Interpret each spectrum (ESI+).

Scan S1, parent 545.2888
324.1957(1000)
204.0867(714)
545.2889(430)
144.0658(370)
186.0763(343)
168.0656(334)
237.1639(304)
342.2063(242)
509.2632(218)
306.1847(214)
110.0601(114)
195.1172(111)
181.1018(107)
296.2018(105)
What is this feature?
Composition C29H41N2O8+; not identified further. Class: Organooxygen compounds. (p = 0.90). RT 3.4 min.
Peak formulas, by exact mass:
- 545.2889: C29H41N2O8+ precursor
- 509.2632: C29H37N2O6+ (loss of 2 H2O)
- 342.2063: C21H28NO3+
- 324.1957: C21H26NO2+
- 306.1847: C21H24NO+
- 296.2018: C20H26NO+
- 237.1639: C18H21+
- 204.0867: C8H14NO5+
- 195.1172: C15H15+
- 186.0763: C8H12NO4+
- 181.1018: C14H13+
- 168.0656: C8H10NO3+
- 144.0658: C6H10NO3+
- 110.0601: C6H8NO+

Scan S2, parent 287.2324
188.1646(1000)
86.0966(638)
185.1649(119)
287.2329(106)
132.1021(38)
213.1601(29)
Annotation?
C15H31N2O3+; most likely C15H30N2O3 as [M+H]+. No structure assigned. Class: Carboxylic acids and derivatives. (p = 0.99). RT 3.5 min.
Peak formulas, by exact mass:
- 287.2329: C15H31N2O3+ precursor
- 188.1646: C10H22NO2+ (loss of C5H9NO)
- 185.1649: C10H21N2O+
- 86.0966: C5H12N+

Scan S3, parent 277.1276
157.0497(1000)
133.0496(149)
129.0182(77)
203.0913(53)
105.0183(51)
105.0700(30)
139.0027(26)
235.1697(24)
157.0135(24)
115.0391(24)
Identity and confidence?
[M+H]+, C12H20O7, CCOC(=O)CC(O)(CC(=O)OCC)C(=O)OCC, Triethyl citrate [level 2]. Compound class: Organic acids and derivatives / Carboxylic acids and derivatives. RT 3.5 min.
Peak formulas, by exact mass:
- 203.0913: C9H15O5+ (loss of C3H6O2)
- 157.0497: C7H9O4+
- 133.0496: C5H9O4+
- 129.0182: C5H5O4+
- 115.0391: C5H7O3+
- 105.0183: C3H5O4+

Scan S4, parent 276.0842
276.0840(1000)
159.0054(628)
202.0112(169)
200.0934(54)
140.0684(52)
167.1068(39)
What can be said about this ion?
C12H15NNaO5+; most likely C12H15NO5 as [M+Na]+. No structure assigned. (p = 0.96). RT 3.5 min.
Ranked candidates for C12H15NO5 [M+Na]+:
- 0.13 2-[(2,4-dihydroxybenzoyl)amino]-3-methylbutanoic acid, CC(C)C(NC(=O)c1ccc(O)cc1O)C(=O)O
- 0.87 other
Peak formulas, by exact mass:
- 276.0840: C12H15NNaO5+ precursor
- 202.0112: C8H5NNaO4+ (loss of C4H10O)
- 167.1068: C10H15O2+
- 159.0054: C7H4NaO3+
- 140.0684: C5H11NNaO2+

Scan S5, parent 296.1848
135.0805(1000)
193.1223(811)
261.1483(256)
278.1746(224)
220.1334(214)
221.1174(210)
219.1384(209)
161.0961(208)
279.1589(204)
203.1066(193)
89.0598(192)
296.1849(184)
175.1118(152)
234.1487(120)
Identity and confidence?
Composition C16H26NO4+; not identified further. (p = 0.90). RT 3.5 min.
Peak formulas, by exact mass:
- 296.1849: C16H26NO4+ precursor
- 279.1589: C16H23O4+ (loss of NH3)
- 278.1746: C16H24NO3+ (loss of H2O)
- 261.1483: C16H21O3+ (loss of H2O + NH3)
- 234.1487: C14H20NO2+ (loss of C2H6O2)
- 221.1174: C13H17O3+ (loss of C3H9NO)
- 220.1334: C13H18NO2+ (loss of C3H8O2)
- 219.1384: C14H19O2+ (loss of C2H7NO2)
- 203.1066: C13H15O2+ (loss of C3H11NO2)
- 193.1223: C12H17O2+
- 175.1118: C12H15O+
- 161.0961: C11H13O+
- 135.0805: C9H11O+

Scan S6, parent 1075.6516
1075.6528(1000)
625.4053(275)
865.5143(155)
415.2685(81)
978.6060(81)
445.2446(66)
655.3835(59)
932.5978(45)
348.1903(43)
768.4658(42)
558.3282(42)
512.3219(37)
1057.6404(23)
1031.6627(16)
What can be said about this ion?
Unassigned. RT 3.6 min.

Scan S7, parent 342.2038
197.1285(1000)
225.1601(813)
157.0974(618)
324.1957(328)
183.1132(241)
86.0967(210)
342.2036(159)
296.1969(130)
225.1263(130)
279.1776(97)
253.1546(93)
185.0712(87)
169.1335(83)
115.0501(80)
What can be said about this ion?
Composition C16H28N3O5+; not identified further. (p = 0.99). RT 3.6 min.
Peak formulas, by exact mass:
- 342.2036: C16H28N3O5+ precursor
- 296.1969: C15H26N3O3+ (loss of CH2O2)
- 253.1546: C13H21N2O3+ (loss of C3H7NO2)
- 225.1601: C12H21N2O2+
- 225.1263: C14H15N3+•
- 197.1285: C10H17N2O2+
- 185.0712: C11H9N2O+
- 183.1132: C9H15N2O2+
- 169.1335: C9H17N2O+
- 157.0974: C7H13N2O2+
- 115.0501: C4H7N2O2+
- 86.0967: C5H12N+

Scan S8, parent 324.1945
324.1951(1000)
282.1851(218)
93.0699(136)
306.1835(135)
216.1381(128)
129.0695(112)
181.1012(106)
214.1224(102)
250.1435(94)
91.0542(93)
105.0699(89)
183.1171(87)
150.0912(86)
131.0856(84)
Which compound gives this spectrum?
Composition C21H26NO2+; not identified further. Possibly formed in the source. (p = 0.97). RT 3.6 min.
Peak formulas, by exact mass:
- 324.1951: C21H26NO2+ precursor
- 282.1851: C19H24NO+ (loss of C2H2O)
- 216.1381: C14H18NO+
- 214.1224: C14H16NO+
- 183.1171: C14H15+
- 181.1012: C14H13+
- 150.0912: C9H12NO+
- 131.0856: C10H11+
- 129.0695: C10H9+
- 105.0699: C8H9+
- 93.0699: C7H9+
- 91.0542: C7H7+

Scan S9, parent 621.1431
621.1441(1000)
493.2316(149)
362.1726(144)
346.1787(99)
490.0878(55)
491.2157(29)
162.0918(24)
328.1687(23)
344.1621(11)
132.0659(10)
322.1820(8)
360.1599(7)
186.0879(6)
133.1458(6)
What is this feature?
No confident match or formula. RT 3.6 min.

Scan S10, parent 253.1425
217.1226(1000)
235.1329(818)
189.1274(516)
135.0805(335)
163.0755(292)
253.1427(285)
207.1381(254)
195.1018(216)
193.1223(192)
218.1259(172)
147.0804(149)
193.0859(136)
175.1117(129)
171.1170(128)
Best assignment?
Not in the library, but it fragments like 14-Hydroxy-Parthenolide (C=C1C(=O)OC2C1CCC(CO)=CCCC1(C)OC21) offset by -12.0000 = -C. So [M+H]+ of C14H20O4. Treat the relationship as a lead only. RT 3.7 min.
Peak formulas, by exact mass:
- 253.1427: C14H21O4+ precursor
- 235.1329: C14H19O3+ (loss of H2O)
- 217.1226: C14H17O2+ (loss of 2 H2O)
- 207.1381: C13H19O2+ (loss of CH2O2)
- 195.1018: C11H15O3+ (loss of C3H6O)
- 193.1223: C12H17O2+ (loss of C2H4O2)
- 189.1274: C13H17O+ (loss of CH2O2 + H2O)
- 175.1117: C12H15O+ (loss of C2H6O3)
- 171.1170: C13H15+ (loss of CH6O4)
- 147.0804: C10H11O+
- 135.0805: C9H11O+

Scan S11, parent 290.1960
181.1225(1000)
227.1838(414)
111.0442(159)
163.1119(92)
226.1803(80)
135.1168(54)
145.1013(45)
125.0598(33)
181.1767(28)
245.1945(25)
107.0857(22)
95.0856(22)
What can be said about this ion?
C14H28NO5+; most likely C14H24O5 as [M+NH4]+. No structure assigned. (p = 0.94). RT 3.7 min.
Peak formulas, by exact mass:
- 226.1803: C13H24NO2+ (loss of CH2O2 + H2O)
- 181.1225: C11H17O2+
- 163.1119: C11H15O+
- 145.1013: C11H13+
- 135.1168: C10H15+
- 111.0442: C6H7O2+

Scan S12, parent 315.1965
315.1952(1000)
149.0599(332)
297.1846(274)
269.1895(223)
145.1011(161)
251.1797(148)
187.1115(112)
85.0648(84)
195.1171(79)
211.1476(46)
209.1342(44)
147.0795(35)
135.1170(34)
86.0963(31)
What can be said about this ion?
Composition C20H27O3+; not identified further. (p = 0.99). RT 3.8 min.
Peak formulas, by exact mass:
- 315.1952: C20H27O3+ precursor
- 297.1846: C20H25O2+ (loss of H2O)
- 269.1895: C19H25O+ (loss of CH2O2)
- 251.1797: C19H23+ (loss of CH2O2 + H2O)
- 211.1476: C16H19+
- 195.1171: C15H15+
- 187.1115: C13H15O+
- 149.0599: C9H9O2+
- 145.1011: C11H13+
- 135.1170: C10H15+
- 85.0648: C5H9O+

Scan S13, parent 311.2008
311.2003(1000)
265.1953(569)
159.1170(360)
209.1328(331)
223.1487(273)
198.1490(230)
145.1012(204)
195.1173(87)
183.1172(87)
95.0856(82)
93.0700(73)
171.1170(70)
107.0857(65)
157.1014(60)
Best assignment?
Composition C21H27O2+; not identified further. (p = 1.00). RT 3.8 min.
Peak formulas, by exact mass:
- 311.2003: C21H27O2+ precursor
- 265.1953: C20H25+ (loss of CH2O2)
- 223.1487: C17H19+ (loss of C4H8O2)
- 209.1328: C16H17+
- 195.1173: C15H15+
- 183.1172: C14H15+
- 171.1170: C13H15+
- 159.1170: C12H15+
- 157.1014: C12H13+
- 145.1012: C11H13+
- 107.0857: C8H11+
- 95.0856: C7H11+
- 93.0700: C7H9+

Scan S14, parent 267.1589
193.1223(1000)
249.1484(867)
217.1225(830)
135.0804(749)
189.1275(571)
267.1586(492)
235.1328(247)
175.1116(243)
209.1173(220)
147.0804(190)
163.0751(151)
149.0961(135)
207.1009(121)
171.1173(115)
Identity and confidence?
Ion C15H23O4+; neutral C15H22O4, RDBE 5; structure open. RT 3.9 min.
Peak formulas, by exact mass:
- 267.1586: C15H23O4+ precursor
- 249.1484: C15H21O3+ (loss of H2O)
- 235.1328: C14H19O3+ (loss of CH4O)
- 217.1225: C14H17O2+ (loss of CH6O2)
- 209.1173: C12H17O3+ (loss of C3H6O)
- 207.1009: C12H15O3+ (loss of C3H8O)
- 193.1223: C12H17O2+ (loss of C3H6O2)
- 189.1275: C13H17O+ (loss of C2H6O3)
- 175.1116: C12H15O+ (loss of C3H8O3)
- 171.1173: C13H15+ (loss of C2H8O4)
- 163.0751: C10H11O2+
- 149.0961: C10H13O+
- 147.0804: C10H11O+
- 135.0804: C9H11O+

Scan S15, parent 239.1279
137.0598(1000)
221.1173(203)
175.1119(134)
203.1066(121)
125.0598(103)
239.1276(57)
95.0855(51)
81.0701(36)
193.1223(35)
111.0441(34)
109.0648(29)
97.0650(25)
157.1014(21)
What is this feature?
Composition C13H19O4+; not identified further. (p = 1.00). RT 3.9 min.
Peak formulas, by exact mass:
- 239.1276: C13H19O4+ precursor
- 221.1173: C13H17O3+ (loss of H2O)
- 203.1066: C13H15O2+ (loss of 2 H2O)
- 175.1119: C12H15O+ (loss of CH2O2 + H2O)
- 137.0598: C8H9O2+
- 125.0598: C7H9O2+
- 95.0855: C7H11+

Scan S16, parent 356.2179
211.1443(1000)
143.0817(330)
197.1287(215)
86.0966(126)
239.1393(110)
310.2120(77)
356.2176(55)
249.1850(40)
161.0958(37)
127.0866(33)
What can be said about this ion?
Ion formula probably C17H30N3O5+. (p = 0.76). RT 3.9 min.
Peak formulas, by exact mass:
- 356.2176: C17H30N3O5+ precursor
- 310.2120: C16H28N3O3+ (loss of CH2O2)
- 239.1393: C12H19N2O3+
- 211.1443: C11H19N2O2+
- 197.1287: C10H17N2O2+
- 143.0817: C6H11N2O2+
- 86.0966: C5H12N+

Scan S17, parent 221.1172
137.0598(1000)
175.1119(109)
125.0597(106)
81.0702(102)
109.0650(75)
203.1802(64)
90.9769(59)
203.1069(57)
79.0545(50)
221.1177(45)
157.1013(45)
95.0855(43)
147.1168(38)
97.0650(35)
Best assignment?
Composition C13H17O3+; not identified further. This ion alone may not settle the call. (p = 0.97) Co-elutes with S15, which gives this ion as a fragment: possibly formed in the source. RT 3.9 min.
Peak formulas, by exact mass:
- 221.1177: C13H17O3+ precursor
- 203.1069: C13H15O2+ (loss of H2O)
- 175.1119: C12H15O+ (loss of CH2O2)
- 157.1013: C12H13+ (loss of CH2O2 + H2O)
- 137.0598: C8H9O2+ (loss of C5H8O)
- 125.0597: C7H9O2+ (loss of C6H8O)
- 109.0650: C7H9O+
- 95.0855: C7H11+
- 81.0702: C6H9+
- 79.0545: C6H7+

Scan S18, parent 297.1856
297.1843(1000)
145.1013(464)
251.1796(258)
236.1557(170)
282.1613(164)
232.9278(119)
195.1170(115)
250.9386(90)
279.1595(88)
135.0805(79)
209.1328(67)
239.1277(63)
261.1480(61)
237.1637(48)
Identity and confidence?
Composition C20H25O2+; not identified further. Class: Prenol lipids. (p = 1.00). RT 4.0 min.
Peak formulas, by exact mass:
- 297.1843: C20H25O2+ precursor
- 282.1613: C19H22O2+•
- 251.1796: C19H23+ (loss of CH2O2)
- 237.1637: C18H21+ (loss of C2H4O2)
- 236.1557: C18H20+•
- 209.1328: C16H17+ (loss of C4H8O2)
- 195.1170: C15H15+
- 145.1013: C11H13+
- 135.0805: C9H11O+

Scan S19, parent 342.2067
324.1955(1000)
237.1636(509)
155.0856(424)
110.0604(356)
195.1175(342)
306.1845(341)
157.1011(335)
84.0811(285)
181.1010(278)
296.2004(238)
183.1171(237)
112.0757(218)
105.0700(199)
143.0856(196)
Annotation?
Composition C21H28NO3+; not identified further. (p = 0.99). RT 4.0 min.
Peak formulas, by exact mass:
- 324.1955: C21H26NO2+ (loss of H2O)
- 306.1845: C21H24NO+ (loss of 2 H2O)
- 296.2004: C20H26NO+ (loss of CH2O2)
- 237.1636: C18H21+
- 195.1175: C15H15+
- 183.1171: C14H15+
- 181.1010: C14H13+
- 157.1011: C12H13+
- 155.0856: C12H11+
- 143.0856: C11H11+
- 112.0757: C6H10NO+
- 110.0604: C6H8NO+
- 105.0700: C8H9+
- 84.0811: C5H10N+

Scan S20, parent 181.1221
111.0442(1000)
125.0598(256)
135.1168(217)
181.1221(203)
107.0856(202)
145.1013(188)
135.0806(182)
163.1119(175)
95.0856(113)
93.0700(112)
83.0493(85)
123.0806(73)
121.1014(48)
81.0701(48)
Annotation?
Composition C11H17O2+; not identified further. (p = 1.00). RT 4.0 min.
Peak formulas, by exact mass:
- 181.1221: C11H17O2+ precursor
- 163.1119: C11H15O+ (loss of H2O)
- 145.1013: C11H13+ (loss of 2 H2O)
- 135.1168: C10H15+ (loss of CH2O2)
- 135.0806: C9H11O+ (loss of C2H6O)
- 125.0598: C7H9O2+ (loss of C4H8)
- 123.0806: C8H11O+ (loss of C3H6O)
- 121.1014: C9H13+ (loss of C2H4O2)
- 111.0442: C6H7O2+ (loss of C5H10)
- 107.0856: C8H11+ (loss of C3H6O2)
- 95.0856: C7H11+ (loss of C4H6O2)
- 93.0700: C7H9+ (loss of C4H8O2)
- 83.0493: C5H7O+ (loss of C6H10O)
- 81.0701: C6H9+

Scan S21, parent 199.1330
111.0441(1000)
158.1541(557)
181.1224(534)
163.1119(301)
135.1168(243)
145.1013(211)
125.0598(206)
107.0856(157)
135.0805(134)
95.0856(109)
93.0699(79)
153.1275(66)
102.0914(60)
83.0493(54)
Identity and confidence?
C11H19O3+; most likely C11H18O3 as [M+H]+. No structure assigned. (p = 0.96). RT 4.0 min.
Peak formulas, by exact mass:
- 181.1224: C11H17O2+ (loss of H2O)
- 163.1119: C11H15O+ (loss of 2 H2O)
- 153.1275: C10H17O+ (loss of CH2O2)
- 145.1013: C11H13+ (loss of 3 H2O)
- 135.1168: C10H15+ (loss of CH2O2 + H2O)
- 135.0805: C9H11O+ (loss of C2H8O2)
- 125.0598: C7H9O2+ (loss of C4H10O)
- 111.0441: C6H7O2+ (loss of C5H12O)
- 107.0856: C8H11+ (loss of C3H8O3)
- 95.0856: C7H11+
- 93.0699: C7H9+
- 83.0493: C5H7O+

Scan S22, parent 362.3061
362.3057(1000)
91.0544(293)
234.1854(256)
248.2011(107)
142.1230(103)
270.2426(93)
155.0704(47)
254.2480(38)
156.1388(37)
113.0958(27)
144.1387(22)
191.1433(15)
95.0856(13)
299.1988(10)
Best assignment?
Composition C23H40NO2+; not identified further. Class: Benzene and substituted derivatives. (p = 0.99). RT 4.0 min.
Peak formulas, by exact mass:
- 362.3057: C23H40NO2+ precursor
- 270.2426: C16H32NO2+ (loss of C7H8)
- 254.2480: C16H32NO+
- 248.2011: C16H26NO+
- 234.1854: C15H24NO+
- 191.1433: C13H19O+
- 156.1388: C9H18NO+
- 144.1387: C8H18NO+
- 142.1230: C8H16NO+
- 113.0958: C7H13O+
- 95.0856: C7H11+
- 91.0544: C7H7+

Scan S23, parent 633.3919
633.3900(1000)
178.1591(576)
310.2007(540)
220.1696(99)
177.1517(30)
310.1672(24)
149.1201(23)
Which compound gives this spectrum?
Unknown. RT 4.1 min.

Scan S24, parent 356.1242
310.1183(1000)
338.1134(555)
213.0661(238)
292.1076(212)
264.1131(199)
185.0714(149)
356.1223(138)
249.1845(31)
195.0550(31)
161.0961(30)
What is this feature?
C18H18N3O5+; most likely C18H17N3O5 as [M+H]+. No structure assigned. (p = 0.99). RT 4.1 min.
Peak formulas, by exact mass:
- 356.1223: C18H18N3O5+ precursor
- 338.1134: C18H16N3O4+ (loss of H2O)
- 310.1183: C17H16N3O3+ (loss of CH2O2)
- 292.1076: C17H14N3O2+ (loss of CH2O2 + H2O)
- 264.1131: C16H14N3O+ (loss of C2H4O4)
- 213.0661: C12H9N2O2+
- 185.0714: C11H9N2O+

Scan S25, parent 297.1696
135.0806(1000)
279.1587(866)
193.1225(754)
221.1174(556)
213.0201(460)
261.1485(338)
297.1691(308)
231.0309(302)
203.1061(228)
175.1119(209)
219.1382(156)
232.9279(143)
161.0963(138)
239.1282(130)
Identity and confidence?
C16H25O5+; most likely C16H24O5 as [M+H]+. No structure assigned. (p = 0.78). RT 4.1 min.
Peak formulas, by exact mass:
- 297.1691: C16H25O5+ precursor
- 279.1587: C16H23O4+ (loss of H2O)
- 261.1485: C16H21O3+ (loss of 2 H2O)
- 239.1282: C13H19O4+ (loss of C3H6O)
- 221.1174: C13H17O3+ (loss of C3H8O2)
- 219.1382: C14H19O2+ (loss of C2H6O3)
- 203.1061: C13H15O2+ (loss of C3H10O3)
- 193.1225: C12H17O2+
- 175.1119: C12H15O+
- 161.0963: C11H13O+
- 135.0806: C9H11O+

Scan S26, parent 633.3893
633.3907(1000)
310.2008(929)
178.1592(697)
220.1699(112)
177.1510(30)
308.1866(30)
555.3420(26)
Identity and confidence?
No confident match or formula. RT 4.1 min.

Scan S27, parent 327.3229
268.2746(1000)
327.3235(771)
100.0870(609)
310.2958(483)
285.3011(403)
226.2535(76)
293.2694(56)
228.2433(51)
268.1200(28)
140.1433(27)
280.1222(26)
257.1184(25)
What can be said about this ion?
C17H39N6+; most likely C17H38N6 as [M+H]+. No structure assigned. Class: Organonitrogen compounds. (p = 0.99). RT 4.1 min.
Ranked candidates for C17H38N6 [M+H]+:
- 0.09 1-[3-(diaminomethylideneamino)propyl]-1-dodecylguanidine, CCCCCCCCCCCCN(CCCN=C(N)N)C(=N)N
- 0.04 N=C(N)NCCCCCCCCCCCCCCCN=C(N)N (in silico)
- 0.87 other
Peak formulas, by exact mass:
- 327.3235: C17H39N6+ precursor
- 310.2958: C17H36N5+ (loss of NH3)
- 285.3011: C16H37N4+ (loss of CH2N2)
- 268.2746: C16H34N3+ (loss of CH5N3)
- 228.2433: C13H30N3+ (loss of C4H9N3)
- 100.0870: C4H10N3+

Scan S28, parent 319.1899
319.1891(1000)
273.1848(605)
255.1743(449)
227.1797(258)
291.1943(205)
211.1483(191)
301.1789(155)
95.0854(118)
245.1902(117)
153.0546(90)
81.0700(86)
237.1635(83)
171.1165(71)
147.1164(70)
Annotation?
Composition C19H27O4+; not identified further. (p = 1.00). RT 4.2 min.
Peak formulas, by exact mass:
- 319.1891: C19H27O4+ precursor
- 301.1789: C19H25O3+ (loss of H2O)
- 291.1943: C18H27O3+ (loss of CO)
- 273.1848: C18H25O2+ (loss of CH2O2)
- 255.1743: C18H23O+ (loss of CH2O2 + H2O)
- 245.1902: C17H25O+ (loss of C2H2O3)
- 237.1635: C18H21+ (loss of CH6O4)
- 227.1797: C17H23+ (loss of C2H4O4)
- 211.1483: C16H19+
- 171.1165: C13H15+
- 153.0546: C8H9O3+
- 147.1164: C11H15+
- 95.0854: C7H11+
- 81.0700: C6H9+

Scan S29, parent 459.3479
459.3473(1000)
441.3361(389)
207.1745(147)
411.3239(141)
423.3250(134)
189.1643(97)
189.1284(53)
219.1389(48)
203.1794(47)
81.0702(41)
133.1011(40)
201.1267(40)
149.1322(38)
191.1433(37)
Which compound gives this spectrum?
Composition C29H47O4+; not identified further. Class: Prenol lipids. (p = 1.00). RT 4.2 min.
Peak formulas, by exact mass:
- 459.3473: C29H47O4+ precursor
- 441.3361: C29H45O3+ (loss of H2O)
- 423.3250: C29H43O2+ (loss of 2 H2O)
- 219.1389: C14H19O2+
- 207.1745: C14H23O+
- 203.1794: C15H23+
- 201.1267: C14H17O+
- 191.1433: C13H19O+
- 189.1643: C14H21+
- 189.1284: C13H17O+
- 149.1322: C11H17+
- 133.1011: C10H13+
- 81.0702: C6H9+

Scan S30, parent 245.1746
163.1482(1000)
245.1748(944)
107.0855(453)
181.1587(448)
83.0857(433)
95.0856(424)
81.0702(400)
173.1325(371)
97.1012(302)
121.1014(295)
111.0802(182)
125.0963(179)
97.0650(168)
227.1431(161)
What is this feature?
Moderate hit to Brassylic acid, O=C(O)CCCCCCCCCCCC(=O)O; C13H24O4 as [M+H]+. The formula is firmer than the structure. Shorthand FA 13:1;O2. Chain isomers are possible. Compound class: Lipids and lipid-like molecules > Fatty Acyls. RT 4.3 min.
Peak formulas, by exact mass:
- 245.1748: C13H25O4+ precursor
- 181.1587: C12H21O+ (loss of CH2O2 + H2O)
- 173.1325: C13H17+ (loss of H8O4)
- 163.1482: C12H19+ (loss of CH6O4)
- 125.0963: C8H13O+
- 121.1014: C9H13+
- 111.0802: C7H11O+
- 107.0855: C8H11+
- 97.1012: C7H13+
- 97.0650: C6H9O+
- 95.0856: C7H11+
- 83.0857: C6H11+
- 81.0702: C6H9+

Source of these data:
Source: Amycolatopsis
Instrument: Q-Exactive
Study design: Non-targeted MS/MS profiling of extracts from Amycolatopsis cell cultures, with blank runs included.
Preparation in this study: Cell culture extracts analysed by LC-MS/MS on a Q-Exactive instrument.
Material: cell culture extract
Method: Q-Exactive LC-MS/MS
Data set: Amycolatopsis Extracts
Tags: Amycolatopsis, LC-MS/MS, extracts
Repository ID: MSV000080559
